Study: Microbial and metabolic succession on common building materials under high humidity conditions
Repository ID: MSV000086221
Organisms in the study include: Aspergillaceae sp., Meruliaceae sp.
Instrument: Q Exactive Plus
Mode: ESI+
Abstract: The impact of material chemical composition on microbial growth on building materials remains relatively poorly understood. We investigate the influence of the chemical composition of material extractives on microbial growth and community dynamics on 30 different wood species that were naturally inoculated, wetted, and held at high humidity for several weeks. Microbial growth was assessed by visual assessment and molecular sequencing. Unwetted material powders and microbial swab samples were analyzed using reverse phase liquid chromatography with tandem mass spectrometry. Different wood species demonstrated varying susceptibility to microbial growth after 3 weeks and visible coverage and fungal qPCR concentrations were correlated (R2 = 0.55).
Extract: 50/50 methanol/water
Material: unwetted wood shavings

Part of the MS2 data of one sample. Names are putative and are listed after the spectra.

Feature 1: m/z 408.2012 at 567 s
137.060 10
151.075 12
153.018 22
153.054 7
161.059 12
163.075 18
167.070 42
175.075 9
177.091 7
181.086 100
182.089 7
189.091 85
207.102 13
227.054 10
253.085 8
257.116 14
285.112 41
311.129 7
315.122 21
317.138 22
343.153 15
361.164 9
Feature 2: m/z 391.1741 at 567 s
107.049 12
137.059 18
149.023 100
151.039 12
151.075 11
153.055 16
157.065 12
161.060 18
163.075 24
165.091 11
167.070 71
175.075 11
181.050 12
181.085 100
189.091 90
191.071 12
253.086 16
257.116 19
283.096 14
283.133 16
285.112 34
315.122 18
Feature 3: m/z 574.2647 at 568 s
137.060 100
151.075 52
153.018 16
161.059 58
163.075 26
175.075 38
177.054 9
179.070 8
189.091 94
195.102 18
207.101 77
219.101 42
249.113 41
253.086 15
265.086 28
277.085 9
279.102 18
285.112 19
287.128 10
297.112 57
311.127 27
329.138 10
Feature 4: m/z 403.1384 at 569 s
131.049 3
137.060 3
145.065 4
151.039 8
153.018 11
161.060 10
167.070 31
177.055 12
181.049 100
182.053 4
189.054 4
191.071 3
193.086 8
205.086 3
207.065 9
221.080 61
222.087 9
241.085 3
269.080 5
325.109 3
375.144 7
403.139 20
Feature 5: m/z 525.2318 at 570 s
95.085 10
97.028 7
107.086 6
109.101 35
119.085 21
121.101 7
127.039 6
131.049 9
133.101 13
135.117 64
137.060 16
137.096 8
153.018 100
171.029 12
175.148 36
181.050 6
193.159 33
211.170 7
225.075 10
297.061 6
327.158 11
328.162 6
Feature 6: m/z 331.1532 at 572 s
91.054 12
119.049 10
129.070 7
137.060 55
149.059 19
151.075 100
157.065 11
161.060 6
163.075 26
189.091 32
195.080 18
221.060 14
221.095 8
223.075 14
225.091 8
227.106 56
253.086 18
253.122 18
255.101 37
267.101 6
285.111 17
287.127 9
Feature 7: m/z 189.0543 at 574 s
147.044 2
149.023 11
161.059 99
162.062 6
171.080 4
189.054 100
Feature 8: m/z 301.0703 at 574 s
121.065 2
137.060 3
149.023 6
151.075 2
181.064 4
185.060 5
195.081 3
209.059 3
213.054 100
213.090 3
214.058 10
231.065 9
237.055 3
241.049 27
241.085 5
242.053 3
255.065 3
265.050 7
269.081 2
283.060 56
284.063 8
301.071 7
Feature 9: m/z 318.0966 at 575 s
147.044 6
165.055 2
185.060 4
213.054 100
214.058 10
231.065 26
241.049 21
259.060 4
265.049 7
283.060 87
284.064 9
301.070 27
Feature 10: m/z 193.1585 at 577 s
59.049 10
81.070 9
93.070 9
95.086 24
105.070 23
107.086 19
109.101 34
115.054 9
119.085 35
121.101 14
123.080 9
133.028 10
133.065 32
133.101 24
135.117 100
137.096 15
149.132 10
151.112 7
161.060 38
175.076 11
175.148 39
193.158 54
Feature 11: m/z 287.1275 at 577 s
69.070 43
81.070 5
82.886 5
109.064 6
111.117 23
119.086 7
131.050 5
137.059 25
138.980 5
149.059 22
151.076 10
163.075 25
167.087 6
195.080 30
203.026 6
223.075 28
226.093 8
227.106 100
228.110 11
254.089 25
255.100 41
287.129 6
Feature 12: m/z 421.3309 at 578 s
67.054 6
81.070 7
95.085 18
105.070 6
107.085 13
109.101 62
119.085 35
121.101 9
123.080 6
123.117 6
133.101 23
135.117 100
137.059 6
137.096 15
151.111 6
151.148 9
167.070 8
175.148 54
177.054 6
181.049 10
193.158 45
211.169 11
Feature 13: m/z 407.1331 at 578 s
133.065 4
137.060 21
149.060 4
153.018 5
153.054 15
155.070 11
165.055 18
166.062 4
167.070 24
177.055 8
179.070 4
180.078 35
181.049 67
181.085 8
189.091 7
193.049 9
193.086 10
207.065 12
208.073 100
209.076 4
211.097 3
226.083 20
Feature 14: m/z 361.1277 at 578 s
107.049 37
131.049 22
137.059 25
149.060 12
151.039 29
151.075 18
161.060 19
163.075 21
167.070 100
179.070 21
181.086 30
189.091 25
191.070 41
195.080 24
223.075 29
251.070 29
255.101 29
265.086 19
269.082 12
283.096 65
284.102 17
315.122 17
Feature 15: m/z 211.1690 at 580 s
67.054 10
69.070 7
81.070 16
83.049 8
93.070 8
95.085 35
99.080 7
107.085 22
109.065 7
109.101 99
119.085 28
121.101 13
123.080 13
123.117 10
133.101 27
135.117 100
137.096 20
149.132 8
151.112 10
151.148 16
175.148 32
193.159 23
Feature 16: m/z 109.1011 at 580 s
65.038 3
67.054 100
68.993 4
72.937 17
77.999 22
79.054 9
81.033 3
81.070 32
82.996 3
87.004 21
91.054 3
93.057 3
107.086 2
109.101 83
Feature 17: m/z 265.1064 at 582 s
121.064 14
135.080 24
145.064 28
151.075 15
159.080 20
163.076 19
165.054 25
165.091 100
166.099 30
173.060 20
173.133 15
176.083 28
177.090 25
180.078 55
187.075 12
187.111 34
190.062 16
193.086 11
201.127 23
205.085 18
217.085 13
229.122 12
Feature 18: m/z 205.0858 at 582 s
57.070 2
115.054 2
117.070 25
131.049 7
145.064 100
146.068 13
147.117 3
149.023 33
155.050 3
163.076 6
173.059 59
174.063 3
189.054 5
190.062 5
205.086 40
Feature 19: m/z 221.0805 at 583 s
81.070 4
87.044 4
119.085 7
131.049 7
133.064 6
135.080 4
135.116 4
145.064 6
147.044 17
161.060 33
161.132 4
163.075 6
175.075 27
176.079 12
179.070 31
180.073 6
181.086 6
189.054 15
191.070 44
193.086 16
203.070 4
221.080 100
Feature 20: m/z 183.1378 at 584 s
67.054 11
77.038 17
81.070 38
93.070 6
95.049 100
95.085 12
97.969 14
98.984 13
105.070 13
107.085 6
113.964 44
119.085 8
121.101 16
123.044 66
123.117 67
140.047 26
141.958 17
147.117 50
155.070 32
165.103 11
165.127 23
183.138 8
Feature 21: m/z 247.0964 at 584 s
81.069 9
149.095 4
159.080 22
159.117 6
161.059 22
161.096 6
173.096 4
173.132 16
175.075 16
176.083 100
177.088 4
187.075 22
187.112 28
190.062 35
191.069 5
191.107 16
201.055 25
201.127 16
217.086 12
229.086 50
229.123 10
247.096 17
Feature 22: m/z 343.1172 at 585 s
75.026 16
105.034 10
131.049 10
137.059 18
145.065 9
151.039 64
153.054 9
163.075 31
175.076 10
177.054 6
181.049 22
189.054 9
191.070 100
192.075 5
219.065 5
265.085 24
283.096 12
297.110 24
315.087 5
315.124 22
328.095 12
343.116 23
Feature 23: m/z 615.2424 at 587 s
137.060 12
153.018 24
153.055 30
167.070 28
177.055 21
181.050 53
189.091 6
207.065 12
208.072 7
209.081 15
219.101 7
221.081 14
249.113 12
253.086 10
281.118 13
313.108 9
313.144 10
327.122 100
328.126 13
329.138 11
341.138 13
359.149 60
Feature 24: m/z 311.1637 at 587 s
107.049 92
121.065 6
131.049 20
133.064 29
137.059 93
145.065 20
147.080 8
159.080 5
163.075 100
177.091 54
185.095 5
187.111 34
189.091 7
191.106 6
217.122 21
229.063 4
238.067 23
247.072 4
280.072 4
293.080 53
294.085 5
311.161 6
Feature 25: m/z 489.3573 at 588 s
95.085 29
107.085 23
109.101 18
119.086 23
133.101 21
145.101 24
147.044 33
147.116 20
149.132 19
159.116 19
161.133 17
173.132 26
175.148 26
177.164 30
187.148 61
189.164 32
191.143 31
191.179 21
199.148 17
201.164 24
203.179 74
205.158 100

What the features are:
1 (408.2012): C21H30NO7+; most likely C21H26O7 as [M+NH4]+. No structure assigned. Confidence 0.96.
Assigned peaks: m/z 361.164 C20H25O6+; m/z 343.153 C20H23O5+; m/z 317.138 C18H21O5+; m/z 315.122 C18H19O5+; m/z 257.116 C16H17O3+; m/z 227.054 C10H11O6+; m/z 207.102 C12H15O3+; m/z 189.091 C12H13O2+; m/z 181.086 C10H13O3+; m/z 177.091 C11H13O2+; m/z 175.075 C11H11O2+; m/z 167.070 C9H11O3+; m/z 163.075 C10H11O2+; m/z 161.059 C10H9O2+; m/z 153.054 C8H9O3+; m/z 153.018 C7H5O4+; m/z 151.075 C9H11O2+; m/z 137.060 C8H9O2+
2 (391.1741): C21H27O7+; most likely C21H26O7 as [M+H]+. No structure assigned.
Assigned peaks: m/z 315.122 C18H19O5+; m/z 285.112 C17H17O4+; m/z 283.133 C18H19O3+; m/z 257.116 C16H17O3+; m/z 191.071 C11H11O3+; m/z 189.091 C12H13O2+; m/z 181.085 C10H13O3+; m/z 181.050 C9H9O4+; m/z 175.075 C11H11O2+; m/z 167.070 C9H11O3+; m/z 165.091 C10H13O2+; m/z 163.075 C10H11O2+; m/z 161.060 C10H9O2+; m/z 157.065 C11H9O+; m/z 153.055 C8H9O3+; m/z 151.075 C9H11O2+; m/z 151.039 C8H7O3+; m/z 149.023 C8H5O3+; m/z 137.059 C8H9O2+; m/z 107.049 C7H7O+
3 (574.2647): C30H40NO10+; most likely C30H36O10 as [M+NH4]+. No structure assigned.
Possible structures for C30H36O10 [M+NH4]+ (probability): COc1cc(C(O)C(CO)Oc2ccc(C3Oc4c(OC)cc(CCCO)cc4C3CO)cc2OC)ccc1O 0.19; none of these 0.81
Assigned peaks: m/z 329.138 C19H21O5+; m/z 311.127 C19H19O4+; m/z 297.112 C18H17O4+; m/z 287.128 C17H19O4+; m/z 285.112 C17H17O4+; m/z 279.102 C18H15O3+; m/z 277.085 C18H13O3+; m/z 265.086 C17H13O3+; m/z 253.086 C16H13O3+; m/z 249.113 C14H17O4+; m/z 219.101 C13H15O3+; m/z 207.101 C12H15O3+; m/z 195.102 C11H15O3+; m/z 189.091 C12H13O2+; m/z 179.070 C10H11O3+; m/z 177.054 C10H9O3+; m/z 175.075 C11H11O2+; m/z 163.075 C10H11O2+; m/z 161.059 C10H9O2+; m/z 153.018 C7H5O4+; m/z 151.075 C9H11O2+; m/z 137.060 C8H9O2+
4 (403.1384): The ion is C21H23O8+.
Assigned peaks: m/z 403.139 precursor; m/z 375.144 C20H23O7+; m/z 269.080 C16H13O4+; m/z 221.080 C12H13O4+; m/z 207.065 C11H11O4+; m/z 193.086 C11H13O3+; m/z 189.054 C11H9O3+; m/z 181.049 C9H9O4+; m/z 177.055 C10H9O3+; m/z 167.070 C9H11O3+; m/z 161.060 C10H9O2+; m/z 153.018 C7H5O4+; m/z 151.039 C8H7O3+
5 (525.2318): C26H36O11, [M+H]+: Oc1c(O)cc(C(=O)OCC2OC(OC(C)CCC3=C(C)CC(=O)CC3(C)C)C(O)C(O)C2O)cc1O or an isomer (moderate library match).
Assigned peaks: m/z 297.061 C13H13O8+; m/z 211.170 C13H23O2+; m/z 193.159 C13H21O+; m/z 175.148 C13H19+; m/z 171.029 C7H7O5+; m/z 153.018 C7H5O4+; m/z 137.096 C9H13O+; m/z 135.117 C10H15+; m/z 133.101 C10H13+; m/z 127.039 C6H7O3+; m/z 121.101 C9H13+; m/z 119.085 C9H11+; m/z 109.101 C8H13+; m/z 107.086 C8H11+; m/z 97.028 C5H5O2+; m/z 95.085 C7H11+
6 (331.1532): C19H23O5+; most likely C19H22O5 as [M+H]+. No structure assigned. Confidence 0.95.
Assigned peaks: m/z 287.127 C17H19O4+; m/z 285.111 C17H17O4+; m/z 267.101 C17H15O3+; m/z 255.101 C16H15O3+; m/z 253.122 C17H17O2+; m/z 253.086 C16H13O3+; m/z 227.106 C15H15O2+; m/z 225.091 C15H13O2+; m/z 195.080 C14H11O+; m/z 189.091 C12H13O2+; m/z 163.075 C10H11O2+; m/z 161.060 C10H9O2+; m/z 157.065 C11H9O+; m/z 151.075 C9H11O2+; m/z 149.059 C9H9O2+; m/z 137.060 C8H9O2+; m/z 129.070 C10H9+; m/z 119.049 C8H7O+; m/z 91.054 C7H7+
7 (189.0543): The ion is C11H9O3+. Confidence 1.00.
Assigned peaks: m/z 189.054 precursor; m/z 161.059 C10H9O2+; m/z 149.023 C8H5O3+
8 (301.0703): The ion is C16H13O6+.
Assigned peaks: m/z 301.071 precursor; m/z 283.060 C16H11O5+; m/z 265.050 C16H9O4+; m/z 241.049 C14H9O4+; m/z 231.065 C13H11O4+; m/z 213.054 C13H9O3+; m/z 185.060 C12H9O2+; m/z 149.023 C8H5O3+
9 (318.0966): The ion is C16H16NO6+. Likely class: Isochromanequinones. Confidence 1.00.
Assigned peaks: m/z 301.070 C16H13O6+; m/z 283.060 C16H11O5+; m/z 265.049 C16H9O4+; m/z 241.049 C14H9O4+; m/z 231.065 C13H11O4+; m/z 213.054 C13H9O3+; m/z 147.044 C9H7O2+
10 (193.1585): The ion is C13H21O+. Confidence 1.00. Possibly an in-source product of 12.
Assigned peaks: m/z 193.158 precursor; m/z 175.148 C13H19+; m/z 151.112 C10H15O+; m/z 149.132 C11H17+; m/z 137.096 C9H13O+; m/z 135.117 C10H15+; m/z 133.101 C10H13+; m/z 123.080 C8H11O+; m/z 121.101 C9H13+; m/z 119.085 C9H11+; m/z 109.101 C8H13+; m/z 107.086 C8H11+; m/z 105.070 C8H9+; m/z 95.086 C7H11+; m/z 93.070 C7H9+; m/z 81.070 C6H9+; m/z 59.049 C3H7O+
11 (287.1275): C17H19O4+; most likely C17H18O4 as [M+H]+. No structure assigned. Likely class: Stilbenes.
Possible structures for C17H18O4 [M+H]+ (probability): COc1cc(C=Cc2cc(C)cc(OC)c2O)ccc1O 0.10; none of these 0.90
Assigned peaks: m/z 287.129 precursor; m/z 227.106 C15H15O2+; m/z 223.075 C15H11O2+; m/z 195.080 C14H11O+; m/z 163.075 C10H11O2+; m/z 151.076 C9H11O2+; m/z 149.059 C9H9O2+; m/z 137.059 C8H9O2+; m/z 131.050 C9H7O+; m/z 119.086 C9H11+; m/z 109.064 C7H9O+; m/z 81.070 C6H9+; m/z 69.070 C5H9+
12 (421.3309): The ion is C26H45O4+. Confidence 1.00.
Assigned peaks: m/z 211.169 C13H23O2+; m/z 193.158 C13H21O+; m/z 181.049 C9H9O4+; m/z 177.054 C10H9O3+; m/z 175.148 C13H19+; m/z 167.070 C9H11O3+; m/z 151.148 C11H19+; m/z 151.111 C10H15O+; m/z 137.096 C9H13O+; m/z 137.059 C8H9O2+; m/z 135.117 C10H15+; m/z 133.101 C10H13+; m/z 123.117 C9H15+; m/z 123.080 C8H11O+; m/z 121.101 C9H13+; m/z 119.085 C9H11+; m/z 109.101 C8H13+; m/z 107.085 C8H11+; m/z 105.070 C8H9+; m/z 95.085 C7H11+; m/z 81.070 C6H9+; m/z 67.054 C5H7+
13 (407.1331): C20H23O9+; most likely C20H22O9 as [M+H]+. No structure assigned.
Possible structures for C20H22O9 [M+H]+ (probability): COc1cc(C(=O)C(CO)Oc2c(OC)cc(C=O)cc2OC)cc(OC)c1O (in silico) 0.13; none of these 0.87
Assigned peaks: m/z 226.083 C11H14O5+•; m/z 208.073 C11H12O4+•; m/z 207.065 C11H11O4+; m/z 193.086 C11H13O3+; m/z 193.049 C10H9O4+; m/z 189.091 C12H13O2+; m/z 181.085 C10H13O3+; m/z 181.049 C9H9O4+; m/z 180.078 C10H12O3+•; m/z 179.070 C10H11O3+; m/z 177.055 C10H9O3+; m/z 167.070 C9H11O3+; m/z 165.055 C9H9O3+; m/z 155.070 C8H11O3+; m/z 153.054 C8H9O3+; m/z 153.018 C7H5O4+; m/z 137.060 C8H9O2+; m/z 133.065 C9H9O+
14 (361.1277): C19H21O7+; most likely C19H20O7 as [M+H]+. No structure assigned.
Assigned peaks: m/z 315.122 C18H19O5+; m/z 283.096 C17H15O4+; m/z 265.086 C17H13O3+; m/z 255.101 C16H15O3+; m/z 251.070 C16H11O3+; m/z 223.075 C15H11O2+; m/z 195.080 C14H11O+; m/z 191.070 C11H11O3+; m/z 189.091 C12H13O2+; m/z 181.086 C10H13O3+; m/z 179.070 C10H11O3+; m/z 167.070 C9H11O3+; m/z 163.075 C10H11O2+; m/z 161.060 C10H9O2+; m/z 151.075 C9H11O2+; m/z 151.039 C8H7O3+; m/z 149.060 C9H9O2+; m/z 137.059 C8H9O2+; m/z 131.049 C9H7O+; m/z 107.049 C7H7O+
15 (211.1690): The ion is C13H23O2+. Confidence 1.00.
Assigned peaks: m/z 193.159 C13H21O+; m/z 175.148 C13H19+; m/z 151.148 C11H19+; m/z 151.112 C10H15O+; m/z 149.132 C11H17+; m/z 137.096 C9H13O+; m/z 135.117 C10H15+; m/z 133.101 C10H13+; m/z 123.117 C9H15+; m/z 123.080 C8H11O+; m/z 121.101 C9H13+; m/z 109.101 C8H13+; m/z 109.065 C7H9O+; m/z 107.085 C8H11+; m/z 99.080 C6H11O+; m/z 95.085 C7H11+; m/z 93.070 C7H9+; m/z 83.049 C5H7O+; m/z 81.070 C6H9+; m/z 69.070 C5H9+; m/z 67.054 C5H7+
16 (109.1011): The ion is C8H13+. Confidence 1.00.
Assigned peaks: m/z 109.101 precursor; m/z 81.070 C6H9+; m/z 79.054 C6H7+; m/z 67.054 C5H7+
17 (265.1064): The ion is C14H17O5+. Confidence 0.93.
Assigned peaks: m/z 217.085 C13H13O3+; m/z 205.085 C12H13O3+; m/z 193.086 C11H13O3+; m/z 190.062 C11H10O3+•; m/z 187.111 C13H15O+; m/z 187.075 C12H11O2+; m/z 180.078 C10H12O3+•; m/z 177.090 C11H13O2+; m/z 176.083 C11H12O2+•; m/z 173.060 C11H9O2+; m/z 166.099 C10H14O2+•; m/z 165.091 C10H13O2+; m/z 165.054 C9H9O3+; m/z 163.076 C10H11O2+; m/z 159.080 C11H11O+; m/z 151.075 C9H11O2+; m/z 145.064 C10H9O+; m/z 135.080 C9H11O+; m/z 121.064 C8H9O+
18 (205.0858): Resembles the [M+H-H2O]+ spectrum of Sinapyl alcohol (COc1cc(C=CCO)cc(OC)c1O, m/z 193.0859); the precursor differs by +C. That gives C12H13O3+. The link is tentative. Possibly an in-source product of 17.
Assigned peaks: m/z 205.086 precursor; m/z 173.059 C11H9O2+; m/z 145.064 C10H9O+; m/z 131.049 C9H7O+; m/z 115.054 C9H7+
19 (221.0805): The ion is C12H13O4+.
Assigned peaks: m/z 221.080 precursor; m/z 203.070 C12H11O3+; m/z 193.086 C11H13O3+; m/z 191.070 C11H11O3+; m/z 189.054 C11H9O3+; m/z 179.070 C10H11O3+; m/z 175.075 C11H11O2+; m/z 163.075 C10H11O2+; m/z 161.060 C10H9O2+; m/z 147.044 C9H7O2+; m/z 145.064 C10H9O+; m/z 135.080 C9H11O+; m/z 133.064 C9H9O+; m/z 131.049 C9H7O+; m/z 119.085 C9H11+; m/z 87.044 C4H7O2+; m/z 81.070 C6H9+
20 (183.1378): The ion is C11H19O2+. Another ion of the same compound would help confirm this.
Assigned peaks: m/z 183.138 precursor; m/z 165.127 C11H17O+; m/z 147.117 C11H15+; m/z 123.117 C9H15+; m/z 121.101 C9H13+; m/z 119.085 C9H11+; m/z 107.085 C8H11+; m/z 105.070 C8H9+; m/z 95.085 C7H11+; m/z 95.049 C6H7O+; m/z 93.070 C7H9+; m/z 81.070 C6H9+; m/z 77.038 C6H5+; m/z 67.054 C5H7+
21 (247.0964): The ion is C14H15O4+.
Assigned peaks: m/z 247.096 precursor; m/z 229.086 C14H13O3+; m/z 217.086 C13H13O3+; m/z 201.055 C12H9O3+; m/z 191.107 C12H15O2+; m/z 190.062 C11H10O3+•; m/z 187.075 C12H11O2+; m/z 176.083 C11H12O2+•; m/z 175.075 C11H11O2+; m/z 173.096 C12H13O+; m/z 161.096 C11H13O+; m/z 161.059 C10H9O2+; m/z 159.117 C12H15+; m/z 159.080 C11H11O+; m/z 149.095 C10H13O+; m/z 81.069 C6H9+
22 (343.1172): The ion is C19H19O6+.
Assigned peaks: m/z 343.116 precursor; m/z 328.095 C18H16O6+•; m/z 315.087 C17H15O6+; m/z 283.096 C17H15O4+; m/z 265.085 C17H13O3+; m/z 219.065 C12H11O4+; m/z 191.070 C11H11O3+; m/z 189.054 C11H9O3+; m/z 181.049 C9H9O4+; m/z 177.054 C10H9O3+; m/z 175.076 C11H11O2+; m/z 163.075 C10H11O2+; m/z 153.054 C8H9O3+; m/z 151.039 C8H7O3+; m/z 145.065 C10H9O+; m/z 137.059 C8H9O2+; m/z 131.049 C9H7O+; m/z 105.034 C7H5O+
23 (615.2424): C32H39O12+; most likely C32H38O12 as [M+H]+. No structure assigned.
Assigned peaks: m/z 359.149 C20H23O6+; m/z 341.138 C20H21O5+; m/z 329.138 C19H21O5+; m/z 327.122 C19H19O5+; m/z 313.144 C19H21O4+; m/z 313.108 C18H17O5+; m/z 281.118 C18H17O3+; m/z 253.086 C16H13O3+; m/z 221.081 C12H13O4+; m/z 219.101 C13H15O3+; m/z 209.081 C11H13O4+; m/z 207.065 C11H11O4+; m/z 189.091 C12H13O2+; m/z 181.050 C9H9O4+; m/z 177.055 C10H9O3+; m/z 167.070 C9H11O3+; m/z 153.055 C8H9O3+; m/z 153.018 C7H5O4+; m/z 137.060 C8H9O2+
24 (311.1637): The ion is C20H23O3+. Confidence 1.00.
Assigned peaks: m/z 311.161 precursor; m/z 217.122 C14H17O2+; m/z 191.106 C12H15O2+; m/z 189.091 C12H13O2+; m/z 187.111 C13H15O+; m/z 177.091 C11H13O2+; m/z 163.075 C10H11O2+; m/z 159.080 C11H11O+; m/z 147.080 C10H11O+; m/z 145.065 C10H9O+; m/z 137.059 C8H9O2+; m/z 133.064 C9H9O+; m/z 131.049 C9H7O+; m/z 121.065 C8H9O+; m/z 107.049 C7H7O+
25 (489.3573): The ion is C30H49O5+.
Assigned peaks: m/z 205.158 C14H21O+; m/z 203.179 C15H23+; m/z 201.164 C15H21+; m/z 199.148 C15H19+; m/z 191.179 C14H23+; m/z 191.143 C13H19O+; m/z 189.164 C14H21+; m/z 187.148 C14H19+; m/z 177.164 C13H21+; m/z 175.148 C13H19+; m/z 173.132 C13H17+; m/z 161.133 C12H17+; m/z 159.116 C12H15+; m/z 149.132 C11H17+; m/z 147.116 C11H15+; m/z 147.044 C9H7O2+; m/z 145.101 C11H13+; m/z 133.101 C10H13+; m/z 119.086 C9H11+; m/z 109.101 C8H13+; m/z 107.085 C8H11+; m/z 95.085 C7H11+
